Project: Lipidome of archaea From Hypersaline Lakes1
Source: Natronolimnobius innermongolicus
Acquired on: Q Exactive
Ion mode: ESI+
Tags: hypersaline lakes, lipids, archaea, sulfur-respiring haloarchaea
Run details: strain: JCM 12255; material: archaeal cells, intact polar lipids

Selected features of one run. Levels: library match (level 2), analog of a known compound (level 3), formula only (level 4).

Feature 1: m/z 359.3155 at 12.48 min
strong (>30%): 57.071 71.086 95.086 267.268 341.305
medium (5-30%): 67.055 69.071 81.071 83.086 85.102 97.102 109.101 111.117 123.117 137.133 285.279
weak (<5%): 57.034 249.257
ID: Peaks explained: 95.086 C7H11+, 71.086 C5H11+, 57.071 C4H9+. Lipid MG 18:0 (C21H42O4, [M+H]+), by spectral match.

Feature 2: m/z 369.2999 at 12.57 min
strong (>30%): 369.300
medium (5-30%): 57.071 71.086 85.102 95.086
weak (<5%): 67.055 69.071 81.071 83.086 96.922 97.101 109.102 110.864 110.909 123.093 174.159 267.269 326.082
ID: Peaks explained: 85.102 C6H13+, 71.086 C5H11+, 57.071 C4H9+. Ion formula C22H41O4+; adduct and structure open.
Possible structures for C22H40O4 [M+H]+ (probability): [(3S)-2-oxooxolan-3-yl] octadecanoate, CCCCCCCCCCCCCCCCCC(=O)OC1CCOC1=O, p=0.10; something else, p=0.90

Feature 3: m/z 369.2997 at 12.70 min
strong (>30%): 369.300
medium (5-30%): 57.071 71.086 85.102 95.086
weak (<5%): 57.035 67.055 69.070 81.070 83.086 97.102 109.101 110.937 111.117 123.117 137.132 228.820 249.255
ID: Fragments: 71.086 C5H11+, 57.071 C4H9+. Ion formula C22H41O4+; adduct and structure open.
Possible structures for C22H40O4 [M+H]+ (probability): [(3S)-2-oxooxolan-3-yl] octadecanoate, CCCCCCCCCCCCCCCCCC(=O)OC1CCOC1=O, p=0.10; something else, p=0.90

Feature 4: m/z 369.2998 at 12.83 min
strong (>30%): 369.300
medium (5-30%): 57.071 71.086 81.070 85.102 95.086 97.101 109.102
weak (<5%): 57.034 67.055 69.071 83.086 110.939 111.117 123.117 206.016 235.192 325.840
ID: Fragment formulas: 95.086 C7H11+, 85.102 C6H13+, 71.086 C5H11+, 57.071 C4H9+. Ion formula C22H41O4+; adduct and structure open.
Possible structures for C22H40O4 [M+H]+ (probability): [(3S)-2-oxooxolan-3-yl] octadecanoate, CCCCCCCCCCCCCCCCCC(=O)OC1CCOC1=O, p=0.10; something else, p=0.90

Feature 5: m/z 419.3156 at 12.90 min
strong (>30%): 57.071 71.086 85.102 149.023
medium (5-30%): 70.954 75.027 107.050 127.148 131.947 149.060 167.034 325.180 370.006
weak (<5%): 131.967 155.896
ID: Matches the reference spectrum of Bis(3,5,5-trimethylhexyl) phthalate. Formula C26H42O4, ion [M+H]+, structure CC(CCOC(=O)c1ccccc1C(=O)OCCC(C)CC(C)(C)C)CC(C)(C)C. Stereochemistry is not determined.

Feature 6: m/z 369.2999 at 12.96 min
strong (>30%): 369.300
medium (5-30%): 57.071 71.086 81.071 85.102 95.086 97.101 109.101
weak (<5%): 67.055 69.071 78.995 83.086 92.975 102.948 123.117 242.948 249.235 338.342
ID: Main product ions: 95.086 C7H11+, 85.102 C6H13+, 71.086 C5H11+, 57.071 C4H9+. Ion formula C22H41O4+; adduct and structure open.
Possible structures for C22H40O4 [M+H]+ (probability): [(3S)-2-oxooxolan-3-yl] octadecanoate, CCCCCCCCCCCCCCCCCC(=O)OC1CCOC1=O, p=0.10; something else, p=0.90

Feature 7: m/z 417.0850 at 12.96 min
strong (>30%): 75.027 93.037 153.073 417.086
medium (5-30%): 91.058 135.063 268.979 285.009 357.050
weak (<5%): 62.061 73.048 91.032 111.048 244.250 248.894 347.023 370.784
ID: Not annotated.

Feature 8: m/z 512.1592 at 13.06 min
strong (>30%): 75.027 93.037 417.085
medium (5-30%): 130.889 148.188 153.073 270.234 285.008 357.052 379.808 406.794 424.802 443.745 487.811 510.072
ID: No confident match or formula.

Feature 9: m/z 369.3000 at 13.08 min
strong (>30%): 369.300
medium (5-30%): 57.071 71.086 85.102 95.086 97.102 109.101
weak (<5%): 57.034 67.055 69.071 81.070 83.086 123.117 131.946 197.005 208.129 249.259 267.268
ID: Peaks explained: 95.086 C7H11+, 71.086 C5H11+, 57.071 C4H9+. Ion formula C22H41O4+; adduct and structure open.

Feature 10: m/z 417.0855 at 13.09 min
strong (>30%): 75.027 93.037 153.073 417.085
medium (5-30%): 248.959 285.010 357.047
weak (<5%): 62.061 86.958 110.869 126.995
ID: Not annotated.

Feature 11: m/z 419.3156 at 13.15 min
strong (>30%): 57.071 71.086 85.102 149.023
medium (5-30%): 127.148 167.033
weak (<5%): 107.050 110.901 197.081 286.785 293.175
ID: Peaks explained: 293.175 C17H25O4+, 149.023 C8H5O3+, 127.148 C9H19+, 85.102 C6H13+, 71.086 C5H11+, 57.071 C4H9+. [M+H]+ of Bis(3,5,5-trimethylhexyl) phthalate (C26H42O4); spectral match. CC(CCOC(=O)c1ccccc1C(=O)OCCC(C)CC(C)(C)C)CC(C)(C)C Ambiguous: Diisononyl phthalate (CC(C)CCCCCCOC(=O)c1ccccc1C(=O)OCCCCCCC(C)C) fits too.

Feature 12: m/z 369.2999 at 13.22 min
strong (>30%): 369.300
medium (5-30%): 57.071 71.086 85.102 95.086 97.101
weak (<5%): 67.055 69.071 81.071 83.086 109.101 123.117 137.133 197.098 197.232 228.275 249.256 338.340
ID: Main product ions: 97.101 C7H13+, 95.086 C7H11+, 85.102 C6H13+, 83.086 C6H11+, 71.086 C5H11+, 57.071 C4H9+. Ion formula C22H41O4+; adduct and structure open.
Possible structures for C22H40O4 [M+H]+ (probability): [(3S)-2-oxooxolan-3-yl] octadecanoate, CCCCCCCCCCCCCCCCCC(=O)OC1CCOC1=O, p=0.10; something else, p=0.90

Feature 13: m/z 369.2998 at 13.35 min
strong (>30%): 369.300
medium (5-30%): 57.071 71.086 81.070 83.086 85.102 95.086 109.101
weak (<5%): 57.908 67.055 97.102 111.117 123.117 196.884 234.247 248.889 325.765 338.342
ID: Fragment formulas: 95.086 C7H11+, 85.102 C6H13+, 71.086 C5H11+, 57.071 C4H9+. Ion formula C22H41O4+; adduct and structure open.
Possible structures for C22H40O4 [M+H]+ (probability): [(3S)-2-oxooxolan-3-yl] octadecanoate, CCCCCCCCCCCCCCCCCC(=O)OC1CCOC1=O, p=0.10; something else, p=0.90

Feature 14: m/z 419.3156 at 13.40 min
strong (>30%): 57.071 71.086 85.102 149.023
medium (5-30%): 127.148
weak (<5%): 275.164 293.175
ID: Fragments: 149.023 C8H5O3+, 71.086 C5H11+. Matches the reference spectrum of Bis(3,5,5-trimethylhexyl) phthalate. Formula C26H42O4, ion [M+H]+, structure c1(C(=O)OCCC(C)CC(C)(C)C)ccccc1C(=O)OCCC(C)CC(C)(C)C. Could also be Diisononyl phthalate (CC(C)CCCCCCOC(=O)c1ccccc1C(=O)OCCCCCCC(C)C).

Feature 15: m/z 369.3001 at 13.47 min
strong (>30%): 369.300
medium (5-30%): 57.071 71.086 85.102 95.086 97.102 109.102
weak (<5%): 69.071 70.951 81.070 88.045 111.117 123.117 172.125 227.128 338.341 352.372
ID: Peaks explained: 71.086 C5H11+, 57.071 C4H9+. Ion formula C22H41O4+; adduct and structure open.
Possible structures for C22H40O4 [M+H]+ (probability): [(3S)-2-oxooxolan-3-yl] octadecanoate, CCCCCCCCCCCCCCCCCC(=O)OC1CCOC1=O, p=0.10; something else, p=0.90

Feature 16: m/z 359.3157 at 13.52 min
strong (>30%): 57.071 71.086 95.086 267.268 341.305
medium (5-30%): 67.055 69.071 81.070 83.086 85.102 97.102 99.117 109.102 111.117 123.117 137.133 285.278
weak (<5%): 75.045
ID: Assigned ions: 71.086 C5H11+, 57.071 C4H9+. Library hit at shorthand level: MG 18:0 | C21H42O4 | [M+H]+.

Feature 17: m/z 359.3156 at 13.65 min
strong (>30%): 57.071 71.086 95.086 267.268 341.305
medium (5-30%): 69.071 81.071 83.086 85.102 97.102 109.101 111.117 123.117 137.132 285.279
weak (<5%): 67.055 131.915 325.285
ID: Fragments: 71.086 C5H11+, 57.071 C4H9+. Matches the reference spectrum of MG 18:0: C21H42O4, ion [M+H]+.

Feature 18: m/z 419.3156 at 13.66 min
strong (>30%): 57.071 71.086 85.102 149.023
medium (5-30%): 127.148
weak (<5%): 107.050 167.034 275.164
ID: [M+H]+, C26H42O4, CC(CCOC(=O)c1ccccc1C(=O)OCCC(C)CC(C)(C)C)CC(C)(C)C, Bis(3,5,5-trimethylhexyl) phthalate [level 2] Could also be Diisononyl phthalate (CC(C)CCCCCCOC(=O)c1ccccc1C(=O)OCCCCCCC(C)C).

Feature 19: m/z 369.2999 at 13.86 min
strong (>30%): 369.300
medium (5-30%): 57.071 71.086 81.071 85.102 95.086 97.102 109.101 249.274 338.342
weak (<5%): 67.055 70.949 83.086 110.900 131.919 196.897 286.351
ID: Main product ions: 95.086 C7H11+, 57.071 C4H9+. Ion formula C22H41O4+; adduct and structure open.
Possible structures for C22H40O4 [M+H]+ (probability): [(3S)-2-oxooxolan-3-yl] octadecanoate, CCCCCCCCCCCCCCCCCC(=O)OC1CCOC1=O, p=0.10; something else, p=0.90

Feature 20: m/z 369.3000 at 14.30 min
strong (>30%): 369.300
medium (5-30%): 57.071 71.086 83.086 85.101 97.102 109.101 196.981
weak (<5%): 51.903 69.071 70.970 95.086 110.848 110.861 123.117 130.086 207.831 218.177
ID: Assigned ions: 85.101 C6H13+, 71.086 C5H11+, 57.071 C4H9+. Ion formula C22H41O4+; adduct and structure open.
Possible structures for C22H40O4 [M+H]+ (probability): [(3S)-2-oxooxolan-3-yl] octadecanoate, CCCCCCCCCCCCCCCCCC(=O)OC1CCOC1=O, p=0.10; something else, p=0.90

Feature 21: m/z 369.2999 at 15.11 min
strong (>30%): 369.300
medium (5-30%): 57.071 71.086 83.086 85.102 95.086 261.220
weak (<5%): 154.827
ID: Peaks explained: 71.086 C5H11+, 57.071 C4H9+. Ion formula C22H41O4+; adduct and structure open.
Possible structures for C22H40O4 [M+H]+ (probability): [(3S)-2-oxooxolan-3-yl] octadecanoate, CCCCCCCCCCCCCCCCCC(=O)OC1CCOC1=O, p=0.10; something else, p=0.90

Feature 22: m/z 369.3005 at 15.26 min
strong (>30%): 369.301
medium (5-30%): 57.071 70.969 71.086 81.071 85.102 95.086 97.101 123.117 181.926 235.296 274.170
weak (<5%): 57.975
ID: Assigned ions: 123.117 C9H15+, 97.101 C7H13+, 95.086 C7H11+, 85.102 C6H13+, 71.086 C5H11+, 57.071 C4H9+. Ion formula C22H41O4+; adduct and structure open.
Possible structures for C22H40O4 [M+H]+ (probability): [(3S)-2-oxooxolan-3-yl] octadecanoate, CCCCCCCCCCCCCCCCCC(=O)OC1CCOC1=O, p=0.10; something else, p=0.90

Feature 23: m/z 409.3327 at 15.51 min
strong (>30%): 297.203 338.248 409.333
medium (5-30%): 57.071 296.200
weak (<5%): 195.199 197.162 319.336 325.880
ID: Unassigned.

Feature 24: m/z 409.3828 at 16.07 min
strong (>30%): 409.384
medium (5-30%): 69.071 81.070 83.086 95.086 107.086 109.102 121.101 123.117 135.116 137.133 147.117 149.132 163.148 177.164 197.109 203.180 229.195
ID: Fragments: 109.102 C8H13+, 81.070 C6H9+. Ion formula C30H49+; adduct and structure open.

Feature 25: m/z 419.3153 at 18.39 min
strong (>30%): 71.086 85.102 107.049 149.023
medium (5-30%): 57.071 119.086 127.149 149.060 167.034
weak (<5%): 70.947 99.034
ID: Ion C26H43O4+, likely [M+H]+ of C26H42O4; structure open.

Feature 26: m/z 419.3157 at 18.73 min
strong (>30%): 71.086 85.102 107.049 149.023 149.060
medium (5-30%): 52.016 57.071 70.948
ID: Main product ions: 107.049 C7H7O+, 71.086 C5H11+. Ion C26H43O4+, likely [M+H]+ of C26H42O4; structure open.

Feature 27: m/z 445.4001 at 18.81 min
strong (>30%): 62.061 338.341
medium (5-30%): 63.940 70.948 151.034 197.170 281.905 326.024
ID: Unassigned.

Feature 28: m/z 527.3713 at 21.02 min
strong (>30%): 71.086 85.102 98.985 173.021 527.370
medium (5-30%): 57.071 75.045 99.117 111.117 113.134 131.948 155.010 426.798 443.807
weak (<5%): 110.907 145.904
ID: Peaks explained: 173.021 C3H10O6P+, 98.985 H4O4P+. Ion C26H56O8P+, likely [M+H]+ of C26H55O8P; structure open.

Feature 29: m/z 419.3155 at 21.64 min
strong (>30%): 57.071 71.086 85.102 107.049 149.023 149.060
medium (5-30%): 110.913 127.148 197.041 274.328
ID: Peaks explained: 149.023 C8H5O3+, 107.049 C7H7O+, 85.102 C6H13+, 71.086 C5H11+. Ion C26H43O4+, likely [M+H]+ of C26H42O4; structure open.
